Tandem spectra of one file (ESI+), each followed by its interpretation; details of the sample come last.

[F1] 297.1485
TALL [over 30%]: 237.091 [C16H13O2+]	279.138 [C19H19O2+]	297.150 [C19H21O3+ (precursor)]. MEDIUM [10 to 30%]: 99.080 [C6H11O+]	199.073	223.076 [C15H11O2+]. SHORT [up to 10%]: 133.064 [C9H9O+]	159.082	211.074 [C14H11O2+]	211.088	211.135	221.096 [C16H13O+]	233.096 [C17H13O+]	251.105 [C17H15O2+]	261.129 [C19H17O+]	263.129	280.142	295.153.
-> Tentative composition C19H21O3+. Retention time: 3.5 min.

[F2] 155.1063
TALL [over 30%]: 95.085 [C7H11+]	155.106 [C9H15O2+ (precursor)]. MEDIUM [10 to 30%]: 109.100 [C8H13+]	137.095 [C9H13O+]. SHORT [up to 10%]: 85.026	91.056	93.070 [C7H9+]	94.075	95.110	96.089	99.045 [C5H7O2+]	101.057	113.061 [C6H9O2+]	113.094	119.086 [C9H11+]	120.088	127.115	138.100.
-> Composition C9H15O2+; not identified further. Retention time: 3.7 min.

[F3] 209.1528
TALL [over 30%]: 133.101 [C10H13+]	135.079	137.096 [C9H13O+]	149.061	191.141. MEDIUM [10 to 30%]: 99.042	107.085 [C8H11+]	109.065 [C7H9O+]	109.101 [C8H13+]	134.103	138.098	148.086	149.143	151.113 [C10H15O+]	153.090 [C9H13O2+]	191.076	193.134	193.164.
-> Composition C13H21O2+; not identified further. Retention time: 3.7 min.
Structure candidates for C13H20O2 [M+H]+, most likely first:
CC1=CC(=O)CC(C)(C)C1C=CC(C)O (6%)
CC(=O)C=CC12OC1(C)CCCC2(C)C (5%)
none of these (89%)

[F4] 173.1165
TALL [over 30%]: 95.085 [C7H11+]	113.096 [C7H13O+]	119.086 [C9H11+]	137.095 [C9H13O+]	155.107 [C9H15O2+]. MEDIUM [10 to 30%]: 93.071 [C7H9+]	109.099	109.110	114.105	115.078	156.108	157.120	173.119. SHORT [up to 10%]: 96.085	101.059 [C5H9O2+]	129.091 [C7H13O2+]	142.061	153.128.
-> Composition C9H17O3+; not identified further. Retention time: 3.7 min.

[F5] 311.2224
TALL [over 30%]: 193.158 [C13H21O+]	211.168 [C13H23O2+]	275.201 [C18H27O2+]	293.213 [C18H29O3+]	311.222 [C18H31O4+ (precursor)]. MEDIUM [10 to 30%]: 107.086 [C8H11+]	125.094	127.110	149.096 [C10H13O+]	155.105 [C9H15O2+]	165.128 [C11H17O+]	189.128	212.170	277.124	294.215	295.193	309.171	309.229.
-> Composition C18H31O4+; not identified further. Retention time: 3.9 min.

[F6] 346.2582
TALL [over 30%]: 211.168 [C13H23O2+]	293.210 [C18H29O3+]	311.222 [C18H31O4+]. MEDIUM [10 to 30%]: 155.106 [C9H15O2+]	275.199 [C18H27O2+]	312.226	329.233 [C18H33O5+]. SHORT [up to 10%]: 93.069 [C7H9+]	123.080 [C8H11O+]	174.106	175.154	193.156	276.207	291.196	309.167	309.208	310.217	313.228.
-> C18H36NO5+; most likely C18H32O5 as [M+NH4]+. No structure assigned. Retention time: 3.9 min.

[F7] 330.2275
TALL [over 30%]: 149.060 [C9H9O2+]	209.116	295.190 [C17H27O4+]. MEDIUM [10 to 30%]: 137.060 [C8H9O2+]	296.194	297.207	313.198. SHORT [up to 10%]: 123.081 [C8H11O+]	125.059 [C7H9O2+]	163.116	167.104	183.139 [C11H19O2+]	191.109	273.075	277.183	282.177	293.212	313.154.
-> C17H32NO5+; most likely C17H28O5 as [M+NH4]+. No structure assigned. Retention time: 3.9 min.

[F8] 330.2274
TALL [over 30%]: 149.058 [C9H9O2+]	209.116	295.191 [C17H27O4+]. MEDIUM [10 to 30%]: 210.122	277.177	296.191	313.202 [C17H29O5+]. SHORT [up to 10%]: 125.059 [C7H9O2+]	125.096 [C8H13O+]	193.117	251.167	277.213	293.178	299.091	311.181	311.222	328.227	330.230 [C17H32NO5+ (precursor)].
-> C17H32NO5+; most likely C17H28O5 as [M+NH4]+. No structure assigned. Retention time: 4.0 min.

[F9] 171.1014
TALL [over 30%]: 171.102 [C9H15O3+ (precursor)]. MEDIUM [10 to 30%]: 99.043 [C5H7O2+]	101.022 [C4H5O3+]	107.085 [C8H11+]	111.044 [C6H7O2+]	125.096 [C8H13O+]. SHORT [up to 10%]: 81.067	83.048 [C5H7O+]	85.066 [C5H9O+]	91.054 [C7H7+]	93.033 [C6H5O+]	93.069 [C7H9+]	100.049	102.029	119.034	135.081 [C9H11O+]	136.083	153.092.
-> Composition C9H15O3+; not identified further. Retention time: 4.2 min.

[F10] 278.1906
TALL [over 30%]: 278.190 [C20H24N+ (precursor)]. MEDIUM [10 to 30%]: 191.085 [C15H11+]	218.108 [C17H14+•]	233.132 [C18H17+]. SHORT [up to 10%]: 91.054 [C7H7+]	105.069 [C8H9+]	117.069 [C9H9+]	155.082	178.078 [C14H10+•]	179.085 [C14H11+]	192.091	193.102 [C15H13+]	203.090	204.090	205.099	206.105	217.099	234.138.
-> Composition C20H24N+; not identified further. Class: Dibenzocycloheptenes. Retention time: 4.2 min.

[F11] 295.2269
TALL [over 30%]: 277.216 [C18H29O2+]	295.227 [C18H31O3+ (precursor)]. MEDIUM [10 to 30%]: 125.095 [C8H13O+]	149.132 [C11H17+]	151.112 [C10H15O+]	165.126 [C11H17O+]	189.115	278.217	279.201. SHORT [up to 10%]: 105.070 [C8H9+]	133.103	135.115	137.094	139.112 [C9H15O+]	159.116 [C12H15+]	162.137	259.206 [C18H27O+]	277.154.
-> Composition C18H31O3+; not identified further. Retention time: 4.3 min.

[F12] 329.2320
TALL [over 30%]: 157.122 [C9H17O2+]	293.211 [C18H29O3+]	294.217	311.221 [C18H31O4+]	327.264. MEDIUM [10 to 30%]: 95.083	109.100 [C8H13+]	139.113	149.059 [C9H9O2+]	167.106 [C10H15O2+]	173.119	189.107	195.137 [C12H19O2+]	211.132 [C12H19O3+]	275.199 [C18H27O2+]	283.237	309.203. SHORT [up to 10%]: 153.092 [C9H13O2+].
-> Composition C18H33O5+; not identified further. Retention time: 4.6 min.

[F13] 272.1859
TALL [over 30%]: 195.137 [C12H19O2+]	255.157 [C14H23O4+]. MEDIUM [10 to 30%]: 235.203	256.167. SHORT [up to 10%]: 85.064	109.066	135.087	137.053	137.092	139.092	161.126	163.112 [C11H15O+]	170.082	175.147 [C13H19+]	179.144	196.143	227.127 [C12H19O4+]	253.179.
-> C14H26NO4+; most likely C14H22O4 as [M+NH4]+. No structure assigned. Retention time: 4.6 min.

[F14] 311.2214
TALL [over 30%]: 293.209 [C18H29O3+]	311.222 [C18H31O4+ (precursor)]. MEDIUM [10 to 30%]: 109.102 [C8H13+]	117.092 [C6H13O2+]	121.101 [C9H13+]	135.118	137.096 [C9H13O+]	137.136	145.100 [C11H13+]	155.106 [C9H15O2+]	166.957	193.159 [C13H21O+]	259.159	275.199 [C18H27O2+]	294.216	295.224. SHORT [up to 10%]: 211.172	217.143 [C11H21O4+].
-> Composition C18H31O4+; not identified further. Retention time: 4.6 min.

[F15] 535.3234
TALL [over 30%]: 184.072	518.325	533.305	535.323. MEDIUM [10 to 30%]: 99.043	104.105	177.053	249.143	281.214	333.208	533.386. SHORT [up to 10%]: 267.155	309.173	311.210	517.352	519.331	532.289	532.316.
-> Not annotated. Retention time: 5.0 min.

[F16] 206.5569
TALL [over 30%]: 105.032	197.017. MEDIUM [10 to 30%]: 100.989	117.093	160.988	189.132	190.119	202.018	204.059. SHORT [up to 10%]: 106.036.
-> No confident match or formula. Retention time: 5.6 min.

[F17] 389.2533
TALL [over 30%]: 201.148 [C11H21O3+]	227.128 [C12H19O4+]	245.138 [C12H21O5+]	371.240	389.252 [C20H37O7+ (precursor)]. MEDIUM [10 to 30%]: 171.099	189.110	202.152	217.145	228.131	372.244. SHORT [up to 10%]: 93.082	223.129	229.143 [C12H21O4+]	373.235	373.257	387.244	387.311.
-> Composition C20H37O7+; not identified further. Another ion of the same compound would help confirm this. Retention time: 5.7 min.

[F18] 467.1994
TALL [over 30%]: 171.078	263.143 [C16H20FO2+]	278.165	279.171 [C14H28ClO3+]	355.146	357.144	373.155	447.195 [C25H32ClO5+]. MEDIUM [10 to 30%]: 147.082 [C7H12FO2+]	185.072	187.076	213.128	277.158	301.163	319.167	327.152	374.158	375.163.
-> [M+H]+, C25H32ClFO5, CCC(=O)OC1(C(=O)CCl)C(C)CC2C3CCC4=CC(=O)C=CC4(C)C3(F)C(O)CC21C, Clobetasol propionate [level 2] Ambiguous: CCC(=O)OC1(C(=O)CCl)C(C)CC2C3CC=C4CC(=O)C=CC4(C)C3(F)C(O)CC21C fits too. (Lipids and lipid-like molecules / Steroids and steroid derivatives). Retention time: 5.7 min.

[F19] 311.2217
TALL [over 30%]: 293.210 [C18H29O3+]. MEDIUM [10 to 30%]: 101.058	294.210. SHORT [up to 10%]: 85.102 [C6H13+]	118.094	161.011	167.117	230.143	241.085	247.205 [C17H27O+]	275.204	276.204	280.145	291.202	293.173	295.137	295.217	309.204.
-> C18H31O4+; most likely C18H30O4 as [M+H]+. No structure assigned. Retention time: 5.9 min.

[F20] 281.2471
TALL [over 30%]: 95.087	97.101 [C7H13+]	109.101 [C8H13+]	111.116 [C8H15+]	237.220 [C16H29O+]	245.226 [C18H29+]	263.236 [C18H31O+]	281.245 [C18H33O2+ (precursor)]. MEDIUM [10 to 30%]: 83.084	127.074	133.101 [C10H13+]	167.144 [C11H19O+]	179.141	189.162	193.157 [C13H21O+]	207.174 [C14H23O+]	246.230	264.242.
-> Composition C18H33O2+; not identified further. Class: Fatty Acyls. Retention time: 6.4 min.

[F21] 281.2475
TALL [over 30%]: 97.101 [C7H13+]	111.117 [C8H15+]	149.021	245.226 [C18H29+]	263.235 [C18H31O+]	281.249 [C18H33O2+ (precursor)]. MEDIUM [10 to 30%]: 83.084 [C6H11+]	95.086 [C7H11+]	109.102 [C8H13+]	125.131 [C9H17+]	141.129	161.131	179.144 [C12H19O+]	179.177	189.161	207.175 [C14H23O+]	219.212 [C16H27+]	264.237.
-> Composition C18H33O2+; not identified further. Class: Fatty Acyls. Retention time: 6.5 min.

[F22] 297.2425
TALL [over 30%]: 279.231 [C18H31O2+]. MEDIUM [10 to 30%]: 95.085 [C7H11+]	123.116 [C9H15+]	169.121 [C10H17O2+]	277.215	280.233	297.244 [C18H33O3+ (precursor)]. SHORT [up to 10%]: 109.102	133.102 [C10H13+]	135.116 [C10H15+]	153.130	181.122	183.143	209.154 [C13H21O2+]	251.242	261.224	278.216	295.223.
-> Composition C18H33O3+; not identified further. Retention time: 6.6 min.

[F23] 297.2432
TALL [over 30%]: 233.227 [C17H29+]	261.222 [C18H29O+]	279.232 [C18H31O2+]	297.242 [C18H33O3+ (precursor)]. MEDIUM [10 to 30%]: 109.105	121.100 [C9H13+]	123.116 [C9H15+]	135.115 [C10H15+]	183.136 [C11H19O2+]	234.227	243.212 [C18H27+]	251.236 [C17H31O+]	280.232. SHORT [up to 10%]: 125.098	133.102	155.143 [C10H19O+]	252.236	262.227.
-> Composition C18H33O3+; not identified further. Retention time: 6.7 min.

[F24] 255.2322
TALL [over 30%]: 219.208	237.219 [C16H29O+]. MEDIUM [10 to 30%]: 97.100 [C7H13+]	107.084 [C8H11+]	111.079	125.096 [C8H13O+]	135.117 [C10H15+]	139.112 [C9H15O+]	149.132	153.127 [C10H17O+]	163.149	167.145	186.184	238.150	238.228	239.144	255.234 [C16H31O2+ (precursor)]. SHORT [up to 10%]: 131.074.
-> Composition C16H31O2+; not identified further. Retention time: 7.4 min.
Structure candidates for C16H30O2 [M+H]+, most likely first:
5-hexadecanolide, CCCCCCCCCCCC1CCCC(=O)O1 (20%)
none of these (80%)

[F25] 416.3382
TALL [over 30%]: 125.060 [C7H9O2+]	143.070 [C7H11O3+]	381.298 [C23H41O4+]	399.313 [C23H43O5+]	400.312. MEDIUM [10 to 30%]: 97.065 [C6H9O+]	97.101 [C7H13+]	109.101 [C8H13+]	144.070	239.237 [C16H31O+]	382.306	414.325	416.342. SHORT [up to 10%]: 95.085 [C7H11+]	115.078	127.071	155.075	173.133 [C13H17+].
-> C23H46NO5+; most likely C23H42O5 as [M+NH4]+. No structure assigned. Retention time: 8.0 min.

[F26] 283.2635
TALL [over 30%]: 247.241 [C18H31+]	265.254 [C18H33O+]	283.265 [C18H35O2+ (precursor)]. MEDIUM [10 to 30%]: 93.072	97.103	109.102	121.102 [C9H13+]	125.096 [C8H13O+]	129.093	135.117 [C10H15+]	139.111 [C9H15O+]	151.149 [C11H19+]	153.125	167.143 [C11H19O+]	177.165	185.155	195.175 [C13H23O+]	248.245.
-> Composition C18H35O2+; not identified further. Class: Fatty Acyls. Retention time: 8.0 min.
Structure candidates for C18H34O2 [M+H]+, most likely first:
5-tetradecyloxolan-2-one, CCCCCCCCCCCCCCC1CCC(=O)O1 (10%)
none of these (90%)

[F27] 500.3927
TALL [over 30%]: 209.116 [C12H17O3+]	227.129 [C12H19O4+]	465.357 [C28H49O5+]	466.362	483.363	500.390 [C28H54NO6+ (precursor)]. MEDIUM [10 to 30%]: 129.054 [C6H9O3+]	149.059 [C9H9O2+]	149.095 [C10H13O+]	167.106 [C10H15O2+]	181.121 [C11H17O2+]	182.127	191.104	210.119	255.124	467.367	484.369	498.377.
-> C28H54NO6+; most likely C28H50O6 as [M+NH4]+. No structure assigned. Retention time: 8.4 min.

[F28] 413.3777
TALL [over 30%]: 395.367 [C29H47+]	413.378 [C29H49O+ (precursor)]. MEDIUM [10 to 30%]: 159.117 [C12H15+]	396.366. SHORT [up to 10%]: 119.091	133.101 [C10H13+]	147.118 [C11H15+]	161.132 [C12H17+]	173.134	177.126 [C12H17O+]	187.148 [C14H19+]	189.164 [C14H21+]	191.146	199.143	213.164 [C16H21+]	241.198	255.216	354.324.
-> Composition C29H49O+; not identified further. Class: Steroids and steroid derivatives. Retention time: 8.7 min.

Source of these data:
Species named by the depositors: Homo sapiens
Acquired on: maXis
Preparation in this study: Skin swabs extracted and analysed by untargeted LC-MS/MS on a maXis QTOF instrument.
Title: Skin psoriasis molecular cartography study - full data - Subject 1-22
Tags: Skin, Psoriasis
